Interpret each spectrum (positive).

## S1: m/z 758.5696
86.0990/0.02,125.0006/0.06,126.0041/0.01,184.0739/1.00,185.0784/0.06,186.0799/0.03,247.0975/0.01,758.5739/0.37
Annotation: Fragments: 184.0739 C5H15NO4P+, 125.0006 C2H6O4P+. PC 34:2, C42H80NO8P, [M+H]+; phosphatidylcholine by its class-specific fragments. Sum composition; the individual chains are not resolved. Retention time: 8.6 min.

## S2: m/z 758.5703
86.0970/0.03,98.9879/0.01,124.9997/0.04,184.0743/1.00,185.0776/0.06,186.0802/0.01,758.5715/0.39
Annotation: Assigned ions: 184.0743 C5H15NO4P+, 124.9997 C2H6O4P+. Fragments are those of a phosphatidylcholine. Mass fits PC 34:2, C42H80NO8P, as [M+H]+. Retention time: 8.6 min.

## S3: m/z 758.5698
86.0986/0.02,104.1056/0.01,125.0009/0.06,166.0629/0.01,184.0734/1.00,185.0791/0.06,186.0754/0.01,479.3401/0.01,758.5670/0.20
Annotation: Assigned ions: 184.0734 C5H15NO4P+, 125.0009 C2H6O4P+. PC 34:2, C42H80NO8P, [M+H]+; phosphatidylcholine by its class-specific fragments. Retention time: 8.6 min.

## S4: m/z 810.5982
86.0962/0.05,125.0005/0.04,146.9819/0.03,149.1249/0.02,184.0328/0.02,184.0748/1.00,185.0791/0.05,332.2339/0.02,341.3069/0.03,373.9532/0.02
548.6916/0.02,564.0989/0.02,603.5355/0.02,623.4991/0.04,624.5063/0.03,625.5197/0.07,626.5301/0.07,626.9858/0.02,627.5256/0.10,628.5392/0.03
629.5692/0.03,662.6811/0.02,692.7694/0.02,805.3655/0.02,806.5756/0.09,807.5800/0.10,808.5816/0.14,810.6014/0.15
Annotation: Assigned ions: 184.0748 C5H15NO4P+, 86.0962 C5H12N+. Ion C46H85NO8P+, likely [M+H]+ of C46H84NO8P; structure open. (p = 0.93). Retention time: 8.9 min.

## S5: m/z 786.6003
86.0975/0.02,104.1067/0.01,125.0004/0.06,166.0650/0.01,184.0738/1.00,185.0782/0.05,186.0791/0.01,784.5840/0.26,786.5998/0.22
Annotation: Assigned ions: 184.0738 C5H15NO4P+, 125.0004 C2H6O4P+. Fragments are those of a phosphatidylcholine. Mass fits PC 36:2, C44H84NO8P, as [M+H]+. Only the total of carbons and double bonds is known. Retention time: 9.0 min.

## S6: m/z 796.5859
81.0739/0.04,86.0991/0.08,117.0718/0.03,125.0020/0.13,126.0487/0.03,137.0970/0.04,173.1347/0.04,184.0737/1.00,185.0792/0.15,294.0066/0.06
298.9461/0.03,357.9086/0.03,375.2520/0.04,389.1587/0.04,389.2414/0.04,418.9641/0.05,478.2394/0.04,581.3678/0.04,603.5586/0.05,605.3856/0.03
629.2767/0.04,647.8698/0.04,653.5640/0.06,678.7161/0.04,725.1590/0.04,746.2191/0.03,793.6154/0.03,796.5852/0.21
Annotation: The ion is C45H83NO8P+. (p = 1.00). Retention time: 9.0 min.

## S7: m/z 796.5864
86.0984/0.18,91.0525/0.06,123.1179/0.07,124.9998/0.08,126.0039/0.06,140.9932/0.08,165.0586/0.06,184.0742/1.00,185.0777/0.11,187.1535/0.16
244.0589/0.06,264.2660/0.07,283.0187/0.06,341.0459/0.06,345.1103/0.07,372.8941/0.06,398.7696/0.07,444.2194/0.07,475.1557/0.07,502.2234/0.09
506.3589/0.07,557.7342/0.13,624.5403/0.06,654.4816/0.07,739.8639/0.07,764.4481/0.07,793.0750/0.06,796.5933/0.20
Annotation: Assigned ions: 184.0742 C5H15NO4P+, 124.9998 C2H6O4P+, 123.1179 C9H15+. The ion is C45H83NO8P+. (p = 0.99). Retention time: 9.0 min.

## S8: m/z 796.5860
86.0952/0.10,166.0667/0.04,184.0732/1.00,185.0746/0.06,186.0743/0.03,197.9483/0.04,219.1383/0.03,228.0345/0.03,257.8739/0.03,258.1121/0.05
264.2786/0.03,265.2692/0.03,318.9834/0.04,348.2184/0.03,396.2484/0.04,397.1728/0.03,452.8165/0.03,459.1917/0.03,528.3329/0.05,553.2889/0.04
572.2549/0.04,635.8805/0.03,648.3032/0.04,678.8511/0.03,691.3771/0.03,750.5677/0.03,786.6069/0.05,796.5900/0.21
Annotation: The ion is C45H83NO8P+. (p = 0.99). Retention time: 9.1 min.

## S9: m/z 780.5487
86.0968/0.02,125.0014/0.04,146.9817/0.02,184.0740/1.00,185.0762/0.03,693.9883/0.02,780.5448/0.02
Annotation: The ion is C42H80NNaO8P+. This ion alone may not settle the call. (p = 0.92). Retention time: 9.1 min.

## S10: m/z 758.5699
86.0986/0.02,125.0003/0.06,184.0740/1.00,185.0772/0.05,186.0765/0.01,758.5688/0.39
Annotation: Main product ions: 184.0740 C5H15NO4P+, 125.0003 C2H6O4P+. [M+H]+ of PC 34:2, C42H80NO8P (rule-based lipid annotation). Sum composition; the individual chains are not resolved. Retention time: 9.1 min.

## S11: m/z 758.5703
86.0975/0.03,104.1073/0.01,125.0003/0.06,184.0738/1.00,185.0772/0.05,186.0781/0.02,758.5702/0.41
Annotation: Fragment formulas: 184.0738 C5H15NO4P+, 125.0003 C2H6O4P+. PC 34:2, C42H80NO8P, [M+H]+; phosphatidylcholine by its class-specific fragments. Retention time: 9.1 min.

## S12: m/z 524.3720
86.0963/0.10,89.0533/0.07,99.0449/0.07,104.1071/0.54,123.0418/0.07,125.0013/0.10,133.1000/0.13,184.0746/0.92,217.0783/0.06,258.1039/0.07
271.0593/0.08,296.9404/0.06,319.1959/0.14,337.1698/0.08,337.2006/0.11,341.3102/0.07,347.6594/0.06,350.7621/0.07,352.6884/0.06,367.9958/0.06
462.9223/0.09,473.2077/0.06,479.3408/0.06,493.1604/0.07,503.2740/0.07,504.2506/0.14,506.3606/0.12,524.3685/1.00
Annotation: Fragment formulas: 184.0746 C5H15NO4P+, 125.0013 C2H6O4P+, 104.1071 C5H14NO+, 99.0449 C5H7O2+, 86.0963 C5H12N+. LPC 18:0, C26H54NO7P, [M+H]+; lysophosphatidylcholine by its class-specific fragments. Retention time: 9.1 min.

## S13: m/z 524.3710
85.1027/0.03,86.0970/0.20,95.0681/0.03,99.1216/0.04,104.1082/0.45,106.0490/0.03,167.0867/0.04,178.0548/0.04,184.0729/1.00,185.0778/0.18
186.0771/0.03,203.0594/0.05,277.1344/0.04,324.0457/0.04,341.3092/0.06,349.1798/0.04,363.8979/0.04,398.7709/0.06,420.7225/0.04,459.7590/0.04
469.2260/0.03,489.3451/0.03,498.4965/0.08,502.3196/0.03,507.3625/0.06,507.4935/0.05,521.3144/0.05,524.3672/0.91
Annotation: Assigned ions: 104.1082 C5H14NO+, 86.0970 C5H12N+. Lipid: LPC 18:0 (C26H54NO7P, [M+H]+). The spectrum gives chain length, not branching or attachment site. Retention time: 9.2 min.

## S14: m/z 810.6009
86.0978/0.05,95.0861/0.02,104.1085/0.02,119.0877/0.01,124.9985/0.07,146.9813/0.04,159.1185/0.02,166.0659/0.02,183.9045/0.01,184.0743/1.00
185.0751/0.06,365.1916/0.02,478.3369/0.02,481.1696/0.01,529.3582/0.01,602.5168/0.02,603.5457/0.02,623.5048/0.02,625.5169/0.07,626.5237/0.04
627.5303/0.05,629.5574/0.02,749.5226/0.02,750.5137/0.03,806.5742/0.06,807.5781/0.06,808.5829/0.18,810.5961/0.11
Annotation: Assigned ions: 625.5169 C34H74O7P+, 184.0743 C5H15NO4P+, 86.0978 C5H12N+. Ion C46H85NO8P+, likely [M+H]+ of C46H84NO8P; structure open. Class: Glycerophospholipids. (p = 0.92). Retention time: 9.2 min.

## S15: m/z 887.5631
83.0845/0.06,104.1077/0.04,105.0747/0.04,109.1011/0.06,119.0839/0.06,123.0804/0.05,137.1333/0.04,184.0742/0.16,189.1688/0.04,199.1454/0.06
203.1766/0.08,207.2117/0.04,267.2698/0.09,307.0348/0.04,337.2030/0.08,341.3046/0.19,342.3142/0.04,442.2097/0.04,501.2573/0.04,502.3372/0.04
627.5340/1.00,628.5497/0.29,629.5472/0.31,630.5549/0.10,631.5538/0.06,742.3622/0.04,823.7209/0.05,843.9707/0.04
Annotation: Assigned ions: 337.2030 C19H29O5+, 267.2698 C18H35O+, 123.0804 C8H11O+, 109.1011 C8H13+. Ion C47H84O13P+, likely [M+H]+ of C47H83O13P; structure open. (p = 0.92). Retention time: 9.3 min.

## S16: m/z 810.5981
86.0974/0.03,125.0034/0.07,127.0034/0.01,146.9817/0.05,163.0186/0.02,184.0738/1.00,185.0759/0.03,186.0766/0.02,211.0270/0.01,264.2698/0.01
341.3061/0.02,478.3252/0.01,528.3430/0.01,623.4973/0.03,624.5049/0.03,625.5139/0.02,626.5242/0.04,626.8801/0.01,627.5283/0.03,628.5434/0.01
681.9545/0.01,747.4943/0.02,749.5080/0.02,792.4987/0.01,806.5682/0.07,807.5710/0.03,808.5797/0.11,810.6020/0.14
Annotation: Ion C46H85NO8P+, likely [M+H]+ of C46H84NO8P; structure open. (p = 0.91). Retention time: 9.3 min.

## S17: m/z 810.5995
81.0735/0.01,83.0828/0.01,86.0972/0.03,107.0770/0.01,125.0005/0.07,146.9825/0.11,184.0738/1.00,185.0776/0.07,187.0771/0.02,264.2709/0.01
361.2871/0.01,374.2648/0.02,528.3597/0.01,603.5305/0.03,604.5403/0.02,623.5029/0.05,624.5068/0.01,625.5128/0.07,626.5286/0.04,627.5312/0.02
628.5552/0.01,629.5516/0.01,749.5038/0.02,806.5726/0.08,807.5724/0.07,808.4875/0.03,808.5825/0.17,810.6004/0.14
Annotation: Assigned ions: 623.5029 C34H72O7P+, 184.0738 C5H15NO4P+, 125.0005 C2H6O4P+. Ion C46H85NO8P+, likely [M+H]+ of C46H84NO8P; structure open. Class: Glycerophospholipids. (p = 0.92). Retention time: 9.4 min.

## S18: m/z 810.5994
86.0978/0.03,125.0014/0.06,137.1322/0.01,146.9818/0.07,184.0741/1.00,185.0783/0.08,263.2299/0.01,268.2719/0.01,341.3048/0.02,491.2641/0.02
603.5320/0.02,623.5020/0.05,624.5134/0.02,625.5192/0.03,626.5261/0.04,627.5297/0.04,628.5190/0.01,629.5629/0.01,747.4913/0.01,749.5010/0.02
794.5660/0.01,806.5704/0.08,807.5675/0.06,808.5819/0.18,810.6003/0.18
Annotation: Assigned ions: 623.5020 C34H72O7P+, 184.0741 C5H15NO4P+, 125.0014 C2H6O4P+. Ion C46H85NO8P+, likely [M+H]+ of C46H84NO8P; structure open. (p = 0.92). Retention time: 9.5 min.

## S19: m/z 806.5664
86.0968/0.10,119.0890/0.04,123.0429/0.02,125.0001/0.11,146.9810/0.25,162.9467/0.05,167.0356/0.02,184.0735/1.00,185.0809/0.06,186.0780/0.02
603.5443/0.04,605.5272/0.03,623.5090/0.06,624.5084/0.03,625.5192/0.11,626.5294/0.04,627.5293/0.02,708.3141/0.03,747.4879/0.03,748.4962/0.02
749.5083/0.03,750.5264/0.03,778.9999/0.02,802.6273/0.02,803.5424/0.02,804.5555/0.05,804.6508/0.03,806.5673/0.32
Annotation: Assigned ions: 184.0735 C5H15NO4P+, 125.0001 C2H6O4P+. Ion C46H81NO8P+, likely [M+H]+ of C46H80NO8P; structure open. (p = 0.91). Retention time: 9.6 min.

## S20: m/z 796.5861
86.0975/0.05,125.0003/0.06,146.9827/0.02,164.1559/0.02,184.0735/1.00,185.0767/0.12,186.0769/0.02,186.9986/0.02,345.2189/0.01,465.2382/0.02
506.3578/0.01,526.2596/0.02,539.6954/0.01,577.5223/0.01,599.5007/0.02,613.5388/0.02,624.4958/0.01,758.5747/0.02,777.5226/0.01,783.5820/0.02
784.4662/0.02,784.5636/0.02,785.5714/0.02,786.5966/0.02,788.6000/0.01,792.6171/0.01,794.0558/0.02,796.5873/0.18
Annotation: Fragment formulas: 184.0735 C5H15NO4P+, 125.0003 C2H6O4P+, 86.0975 C5H12N+. The ion is C45H83NO8P+. Class: Glycerophospholipids. (p = 1.00). Retention time: 9.6 min.

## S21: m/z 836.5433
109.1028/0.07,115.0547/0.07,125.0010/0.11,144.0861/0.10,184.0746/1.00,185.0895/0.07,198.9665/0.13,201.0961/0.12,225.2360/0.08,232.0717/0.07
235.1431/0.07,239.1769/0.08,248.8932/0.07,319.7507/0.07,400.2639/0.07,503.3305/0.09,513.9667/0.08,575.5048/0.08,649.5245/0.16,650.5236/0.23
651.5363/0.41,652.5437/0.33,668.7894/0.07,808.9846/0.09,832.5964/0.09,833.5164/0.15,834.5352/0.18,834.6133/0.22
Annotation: Fragments: 575.5048 C37H67O4+, 503.3305 C30H48O4P+, 115.0547 C9H7+, 109.1028 C8H13+. Lipid: PS 40:6 (C46H78NO10P, [M+H]+). Retention time: 9.6 min.

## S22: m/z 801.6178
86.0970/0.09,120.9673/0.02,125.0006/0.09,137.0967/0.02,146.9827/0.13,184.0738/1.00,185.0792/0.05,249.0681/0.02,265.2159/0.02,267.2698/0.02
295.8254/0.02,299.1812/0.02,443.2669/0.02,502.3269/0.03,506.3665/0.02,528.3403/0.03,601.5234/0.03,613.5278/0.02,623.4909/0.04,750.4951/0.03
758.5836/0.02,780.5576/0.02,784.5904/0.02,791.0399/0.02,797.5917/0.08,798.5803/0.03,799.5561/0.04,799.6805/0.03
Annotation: Not annotated. Retention time: 9.6 min.

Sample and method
MS platform: maXis 4G
Sample: run type: blank
Data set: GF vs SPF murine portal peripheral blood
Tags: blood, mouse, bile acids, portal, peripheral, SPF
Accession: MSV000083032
